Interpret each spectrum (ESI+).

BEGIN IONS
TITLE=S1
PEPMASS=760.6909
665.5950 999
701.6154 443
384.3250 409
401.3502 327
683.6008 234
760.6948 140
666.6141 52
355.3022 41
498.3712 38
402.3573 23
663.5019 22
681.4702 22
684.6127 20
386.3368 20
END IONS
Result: Unassigned. tR 10.3 min.

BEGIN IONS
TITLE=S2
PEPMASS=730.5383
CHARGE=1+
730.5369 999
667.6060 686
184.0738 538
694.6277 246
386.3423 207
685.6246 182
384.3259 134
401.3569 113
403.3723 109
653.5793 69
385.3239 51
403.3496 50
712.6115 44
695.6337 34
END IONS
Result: Lipid: PC 32:2 (C40H76NO8P, [M+H]+). tR 10.3 min.
Assigned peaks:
  184.0738 C5H15NO4P+
  384.3259 C26H42NO+
  386.3423 C26H44NO+
  730.5369 C40H77NO8P+ precursor

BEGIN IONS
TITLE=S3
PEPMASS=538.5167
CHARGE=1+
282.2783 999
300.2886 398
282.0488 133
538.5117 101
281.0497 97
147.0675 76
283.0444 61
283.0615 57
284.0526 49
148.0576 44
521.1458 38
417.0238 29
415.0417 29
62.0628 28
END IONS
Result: Ion C34H68NO3+, likely [M+H]+ of C34H67NO3; structure open. Likely class: Fatty Acyls. tR 11.7 min.
Possible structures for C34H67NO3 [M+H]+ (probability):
  2-(hexadecanoylamino)ethyl hexadecanoate, CCCCCCCCCCCCCCCC(=O)NCCOC(=O)CCCCCCCCCCCCCCC: 0.50
  CCCCCCCCCCCCCCCC(=O)NCCCCCCCCCCCCCCCCCC(=O)O (in silico): 0.03
  other: 0.47
Assigned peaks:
  282.2783 C18H36NO+
  300.2886 C18H38NO2+

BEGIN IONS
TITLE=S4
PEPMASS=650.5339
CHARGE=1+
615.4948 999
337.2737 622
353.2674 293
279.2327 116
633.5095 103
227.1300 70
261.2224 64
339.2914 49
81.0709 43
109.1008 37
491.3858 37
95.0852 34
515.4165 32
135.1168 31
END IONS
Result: Ion C39H72NO6+, likely [M+NH4]+ of C39H68O6; structure open. Likely class: Glycerolipids. tR 10.2 min.
Assigned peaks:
  81.0709 C6H9+
  227.1300 C12H19O4+
  261.2224 C18H29O+
  279.2327 C18H31O2+
  337.2737 C21H37O3+
  339.2914 C21H39O3+
  353.2674 C21H37O4+
  615.4948 C39H67O5+ (H2O + NH3 lost)
  633.5095 C39H69O6+ (NH3 lost)

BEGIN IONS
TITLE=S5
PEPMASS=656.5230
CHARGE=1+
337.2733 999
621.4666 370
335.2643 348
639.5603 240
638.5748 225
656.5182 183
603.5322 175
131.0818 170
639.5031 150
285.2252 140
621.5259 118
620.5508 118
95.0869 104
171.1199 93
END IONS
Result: Composition C41H70NO5+; not identified further. Likely class: Glycerolipids. tR 10.6 min.
Assigned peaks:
  95.0869 C7H11+
  337.2733 C21H37O3+
  639.5031 C41H67O5+ (NH3 lost)
  656.5182 C41H70NO5+ precursor

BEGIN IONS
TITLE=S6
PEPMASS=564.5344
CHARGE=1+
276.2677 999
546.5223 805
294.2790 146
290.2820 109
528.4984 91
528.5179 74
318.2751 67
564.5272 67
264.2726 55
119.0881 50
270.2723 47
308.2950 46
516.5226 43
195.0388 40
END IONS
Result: Composition C36H70NO3+; not identified further. Likely class: Sphingolipids. tR 11.3 min.
Assigned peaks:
  276.2677 C19H34N+
  290.2820 C20H36N+
  294.2790 C19H36NO+
  308.2950 C20H38NO+
  528.5179 C36H66NO+ (2 H2O lost)
  546.5223 C36H68NO2+ (H2O lost)

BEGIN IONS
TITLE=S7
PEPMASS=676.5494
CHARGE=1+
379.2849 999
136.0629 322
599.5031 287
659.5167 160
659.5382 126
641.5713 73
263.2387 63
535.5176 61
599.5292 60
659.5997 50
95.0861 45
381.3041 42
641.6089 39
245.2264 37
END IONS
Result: Tentative composition C41H74NO6+. tR 11.2 min.
Assigned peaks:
  95.0861 C7H11+
  263.2387 C18H31O+
  379.2849 C23H39O4+
  381.3041 C23H41O4+
  599.5031 C39H67O4+ (C2H7NO2 lost)
  599.5292 C36H71O6+ (C5H3N lost)

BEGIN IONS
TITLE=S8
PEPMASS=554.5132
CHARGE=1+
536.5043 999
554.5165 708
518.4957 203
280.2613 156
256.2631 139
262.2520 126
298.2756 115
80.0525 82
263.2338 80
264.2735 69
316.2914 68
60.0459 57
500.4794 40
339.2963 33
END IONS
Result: Composition C34H68NO4+; not identified further. Likely class: Sphingolipids. tR 10.7 min.
Assigned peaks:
  60.0459 C2H6NO+
  256.2631 C16H34NO+
  262.2520 C18H32N+
  280.2613 C18H34NO+
  298.2756 C18H36NO2+
  518.4957 C34H64NO2+ (2 H2O lost)
  536.5043 C34H66NO3+ (H2O lost)
  554.5165 C34H68NO4+ precursor

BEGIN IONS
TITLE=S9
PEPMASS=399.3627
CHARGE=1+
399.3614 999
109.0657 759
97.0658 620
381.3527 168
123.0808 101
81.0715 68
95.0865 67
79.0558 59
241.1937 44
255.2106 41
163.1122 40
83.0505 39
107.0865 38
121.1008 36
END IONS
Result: Composition C28H47O+; not identified further. Likely class: Steroids and steroid derivatives. tR 10.6 min.
Assigned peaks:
  79.0558 C6H7+
  81.0715 C6H9+
  83.0505 C5H7O+
  95.0865 C7H11+
  97.0658 C6H9O+
  107.0865 C8H11+
  109.0657 C7H9O+
  121.1008 C9H13+
  123.0808 C8H11O+
  163.1122 C11H15O+
  241.1937 C18H25+ (C10H22O lost)
  255.2106 C19H27+ (C9H20O lost)
  381.3527 C28H45+ (H2O lost)
  399.3614 C28H47O+ precursor

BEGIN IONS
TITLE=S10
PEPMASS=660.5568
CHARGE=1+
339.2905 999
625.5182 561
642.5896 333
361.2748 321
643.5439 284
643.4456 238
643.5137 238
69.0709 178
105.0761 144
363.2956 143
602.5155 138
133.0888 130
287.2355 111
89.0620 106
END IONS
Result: Composition C41H74NO5+; not identified further. Likely class: Glycerolipids. tR 11.2 min.
Assigned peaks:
  69.0709 C5H9+
  287.2355 C20H31O+
  339.2905 C21H39O3+
  361.2748 C23H37O3+
  602.5155 C38H68NO4+ (C3H6O lost)
  625.5182 C41H69O4+ (H2O + NH3 lost)

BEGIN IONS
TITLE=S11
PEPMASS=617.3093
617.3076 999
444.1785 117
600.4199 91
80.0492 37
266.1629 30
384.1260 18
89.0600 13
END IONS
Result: No annotation. tR 13.1 min.

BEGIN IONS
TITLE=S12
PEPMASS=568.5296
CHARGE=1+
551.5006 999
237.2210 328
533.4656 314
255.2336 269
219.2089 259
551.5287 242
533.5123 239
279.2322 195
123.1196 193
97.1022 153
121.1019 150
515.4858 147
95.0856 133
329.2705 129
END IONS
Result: Composition C35H70NO4+; not identified further. tR 10.3 min.
Assigned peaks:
  95.0856 C7H11+
  97.1022 C7H13+
  121.1019 C9H13+
  237.2210 C16H29O+
  255.2336 C16H31O2+
  279.2322 C18H31O2+
  329.2705 C19H37O4+
  515.4858 C35H63O2+ (2 H2O + NH3 lost)
  551.5006 C35H67O4+ (NH3 lost)

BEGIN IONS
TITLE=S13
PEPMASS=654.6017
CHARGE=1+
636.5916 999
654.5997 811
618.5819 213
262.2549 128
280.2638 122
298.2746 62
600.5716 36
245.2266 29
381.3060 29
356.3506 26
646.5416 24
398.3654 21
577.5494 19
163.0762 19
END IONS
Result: Composition C40H80NO5+; not identified further. Likely class: Sphingolipids. tR 12.2 min.
Assigned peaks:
  262.2549 C18H32N+
  280.2638 C18H34NO+
  298.2746 C18H36NO2+
  618.5819 C40H76NO3+ (2 H2O lost)
  636.5916 C40H78NO4+ (H2O lost)
  654.5997 C40H80NO5+ precursor

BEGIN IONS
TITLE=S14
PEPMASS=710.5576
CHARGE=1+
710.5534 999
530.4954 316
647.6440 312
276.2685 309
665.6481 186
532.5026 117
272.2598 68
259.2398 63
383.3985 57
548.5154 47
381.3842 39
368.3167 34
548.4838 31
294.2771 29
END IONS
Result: Composition C41H76NO8+; not identified further. Likely class: Sphingolipids. tR 10.7 min.
Assigned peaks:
  272.2598 C16H34NO2+
  276.2685 C19H34N+
  294.2771 C19H36NO+
  368.3167 C22H42NO3+
  530.4954 C35H64NO2+ (C6H12O6 lost)
  548.4838 C38H62NO+ (C3H14O7 lost)
  548.5154 C39H66N+ (C2H10O8 lost)
  710.5534 C41H76NO8+ precursor

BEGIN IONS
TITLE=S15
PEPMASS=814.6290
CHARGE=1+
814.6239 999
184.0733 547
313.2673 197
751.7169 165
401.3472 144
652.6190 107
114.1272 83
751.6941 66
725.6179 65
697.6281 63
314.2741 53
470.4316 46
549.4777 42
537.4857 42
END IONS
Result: Fragments are those of a phosphatidylcholine. Mass fits PC 38:2, C46H88NO8P, as [M+H]+. Only the total of carbons and double bonds is known. tR 12.0 min.
Assigned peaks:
  114.1272 C7H16N+
  184.0733 C5H15NO4P+
  697.6281 C43H86O4P+ (C3H3NO4 lost)
  814.6239 C46H89NO8P+ precursor

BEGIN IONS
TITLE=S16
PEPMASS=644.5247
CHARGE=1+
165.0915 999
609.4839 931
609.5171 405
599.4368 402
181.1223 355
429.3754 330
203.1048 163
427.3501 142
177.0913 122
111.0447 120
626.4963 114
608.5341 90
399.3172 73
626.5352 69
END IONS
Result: Composition C40H70NO5+; not identified further. Likely class: Prenol lipids. tR 10.3 min.
Assigned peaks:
  111.0447 C6H7O2+
  165.0915 C10H13O2+
  177.0913 C11H13O2+
  181.1223 C11H17O2+
  429.3754 C29H49O2+
  609.4839 C40H65O4+ (H2O + NH3 lost)

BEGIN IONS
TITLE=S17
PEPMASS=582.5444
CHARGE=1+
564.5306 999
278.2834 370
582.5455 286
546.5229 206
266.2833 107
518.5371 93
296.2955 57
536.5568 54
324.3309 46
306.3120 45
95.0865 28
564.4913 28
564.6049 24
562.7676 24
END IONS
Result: Composition C36H72NO4+; not identified further. tR 11.4 min.
Assigned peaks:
  266.2833 C18H36N+
  278.2834 C19H36N+
  296.2955 C19H38NO+
  546.5229 C36H68NO2+ (2 H2O lost)
  564.5306 C36H70NO3+ (H2O lost)
  582.5455 C36H72NO4+ precursor

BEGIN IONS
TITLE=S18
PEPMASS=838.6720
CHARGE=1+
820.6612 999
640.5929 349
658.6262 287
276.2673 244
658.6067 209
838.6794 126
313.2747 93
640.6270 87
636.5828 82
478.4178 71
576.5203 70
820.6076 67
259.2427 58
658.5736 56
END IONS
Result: Ion C49H92NO9+, likely [M+H]+ of C49H91NO9; structure open. Likely class: Sphingolipids. tR 12.2 min.
Assigned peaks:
  259.2427 C19H31+
  276.2673 C19H34N+
  313.2747 C19H37O3+
  576.5203 C33H70NO6+
  640.5929 C39H78NO5+ (C10H14O4 lost)
  640.6270 C40H82NO4+ (C9H10O5 lost)
  658.5736 C42H76NO4+ (C7H16O5 lost)
  658.6262 C47H80N+ (C2H12O9 lost)
  820.6612 C49H90NO8+ (H2O lost)
  838.6794 C49H92NO9+ precursor

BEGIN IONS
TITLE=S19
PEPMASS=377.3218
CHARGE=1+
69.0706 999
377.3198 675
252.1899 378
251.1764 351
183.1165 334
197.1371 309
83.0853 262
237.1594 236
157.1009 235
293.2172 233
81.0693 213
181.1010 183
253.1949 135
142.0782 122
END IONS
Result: Composition C28H41+; not identified further. tR 11.5 min.
Possible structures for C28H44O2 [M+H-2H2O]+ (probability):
  CC(C)C(C)C=CC(C)C1CC=C2C3=C(CCC21C)C1(C)CCC(O)CC1(O)CC3 (in silico): 0.09
  5,6-Epoxyergosterol, CC(C)C(C)C=CC(C)C1CCC2C3=CC4OC45CC(O)CCC5(C)C3CCC21C: 0.07
  CC(C)C(C)C=CC(C)C1CCC2C3=CC(O)C4CC(O)CCC4(C)C3=CCC21C (in silico): 0.03
  other: 0.81
Assigned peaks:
  69.0706 C5H9+
  81.0693 C6H9+
  83.0853 C6H11+
  157.1009 C12H13+
  181.1010 C14H13+ (C14H28 lost)
  183.1165 C14H15+ (C14H26 lost)
  377.3198 C28H41+ precursor

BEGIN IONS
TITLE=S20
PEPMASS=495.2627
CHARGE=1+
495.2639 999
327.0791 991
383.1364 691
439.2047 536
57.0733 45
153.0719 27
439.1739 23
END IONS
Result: Composition C30H40O4P+; not identified further. Likely class: Organic phosphoric acids and derivatives. Possibly formed in the source. tR 10.9 min.
Assigned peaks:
  327.0791 C18H16O4P+ (C12H24 lost)
  439.2047 C26H32O4P+ (C4H8 lost)
  495.2639 C30H40O4P+ precursor

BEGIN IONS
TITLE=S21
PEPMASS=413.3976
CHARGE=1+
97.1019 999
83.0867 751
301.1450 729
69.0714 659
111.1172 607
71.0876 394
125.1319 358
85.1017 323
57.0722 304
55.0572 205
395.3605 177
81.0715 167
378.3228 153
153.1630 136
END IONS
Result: Ion C26H53O3+, likely [M+H]+ of C26H52O3; structure open. tR 10.0 min.
Assigned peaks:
  69.0714 C5H9+
  81.0715 C6H9+
  83.0867 C6H11+
  85.1017 C6H13+
  97.1019 C7H13+
  111.1172 C8H15+
  125.1319 C9H17+
  153.1630 C11H21+

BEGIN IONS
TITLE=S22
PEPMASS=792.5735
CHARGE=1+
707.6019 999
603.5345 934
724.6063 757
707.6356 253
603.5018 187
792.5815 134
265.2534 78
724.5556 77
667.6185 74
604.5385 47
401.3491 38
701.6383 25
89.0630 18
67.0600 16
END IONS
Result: Lipid: PG 36:2 (C42H79O10P, [M+NH4]+). tR 13.4 min.
Assigned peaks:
  265.2534 C18H33O+
  603.5345 C39H71O4+ (C3H12NO6P lost)
  724.5556 C38H79NO9P+ (C4H4O lost)
  792.5815 C42H83NO10P+ precursor

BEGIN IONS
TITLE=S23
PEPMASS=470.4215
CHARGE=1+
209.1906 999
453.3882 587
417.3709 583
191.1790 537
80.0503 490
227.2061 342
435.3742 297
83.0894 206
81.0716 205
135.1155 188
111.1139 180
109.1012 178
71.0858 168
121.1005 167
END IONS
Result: Composition C28H56NO4+; not identified further. tR 10.0 min.
Assigned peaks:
  71.0858 C5H11+
  81.0716 C6H9+
  109.1012 C8H13+
  121.1005 C9H13+
  135.1155 C10H15+
  191.1790 C14H23+
  209.1906 C14H25O+
  417.3709 C28H49O2+ (2 H2O + NH3 lost)

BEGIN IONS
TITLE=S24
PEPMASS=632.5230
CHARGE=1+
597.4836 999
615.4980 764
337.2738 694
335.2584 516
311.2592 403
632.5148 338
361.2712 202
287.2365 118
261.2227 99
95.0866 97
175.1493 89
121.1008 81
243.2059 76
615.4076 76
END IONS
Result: DG 36:5, C39H66O5, [M+NH4]+; diacylglycerol by its class-specific fragments. tR 10.7 min.
Assigned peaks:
  95.0866 C7H11+
  121.1008 C9H13+
  175.1493 C13H19+
  261.2227 C18H29O+
  287.2365 C20H31O+
  311.2592 C19H35O3+
  335.2584 C21H35O3+
  337.2738 C21H37O3+
  361.2712 C23H37O3+
  597.4836 C39H65O4+ (H2O + NH3 lost)
  615.4980 C39H67O5+ (NH3 lost)

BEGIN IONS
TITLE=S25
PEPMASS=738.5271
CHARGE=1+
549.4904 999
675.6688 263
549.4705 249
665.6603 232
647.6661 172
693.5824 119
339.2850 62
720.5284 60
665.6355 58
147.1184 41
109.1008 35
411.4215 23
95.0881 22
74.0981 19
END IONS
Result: PG 32:1, C38H73O10P, [M+NH4]+; phosphatidylglycerol (or its isomer BMP) by its class-specific fragments. Only the total of carbons and double bonds is known. tR 11.3 min.
Assigned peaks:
  147.1184 C11H15+
  549.4904 C35H65O4+ (C3H12NO6P lost)

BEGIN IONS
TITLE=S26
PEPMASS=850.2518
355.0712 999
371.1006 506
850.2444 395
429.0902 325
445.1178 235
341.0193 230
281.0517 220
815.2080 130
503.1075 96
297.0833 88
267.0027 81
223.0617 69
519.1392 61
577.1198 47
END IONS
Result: No confident match or formula. tR 10.1 min.

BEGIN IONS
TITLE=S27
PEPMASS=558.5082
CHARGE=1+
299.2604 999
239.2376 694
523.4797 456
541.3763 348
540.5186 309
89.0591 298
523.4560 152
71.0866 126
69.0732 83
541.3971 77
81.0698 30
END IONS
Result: DG 15:0_15:0, C33H64O5, [M+NH4]+; diacylglycerol by its class-specific fragments. Branching and the place of the chain on the backbone are not determined. tR 11.3 min.
Assigned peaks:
  71.0866 C5H11+
  239.2376 C16H31O+
  299.2604 C18H35O3+

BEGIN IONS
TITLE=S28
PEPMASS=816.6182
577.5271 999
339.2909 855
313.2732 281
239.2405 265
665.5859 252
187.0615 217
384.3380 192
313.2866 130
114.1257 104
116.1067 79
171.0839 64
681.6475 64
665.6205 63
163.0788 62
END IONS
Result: No confident match or formula. tR 11.6 min.

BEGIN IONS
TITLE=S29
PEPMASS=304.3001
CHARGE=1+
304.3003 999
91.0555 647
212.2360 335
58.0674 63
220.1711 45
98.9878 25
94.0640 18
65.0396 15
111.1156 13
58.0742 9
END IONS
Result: Composition C21H38N+; not identified further. Likely class: Benzene and substituted derivatives. tR 11.1 min.
Assigned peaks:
  91.0555 C7H7+
  212.2360 C14H30N+ (C7H8 lost)
  304.3003 C21H38N+ precursor

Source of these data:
Source given for the study: unidentified soil organisms
Acquired on: TripleTOF 5600
Sample: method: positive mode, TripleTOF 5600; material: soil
Title: Nitrogen deposition soil samples
MassIVE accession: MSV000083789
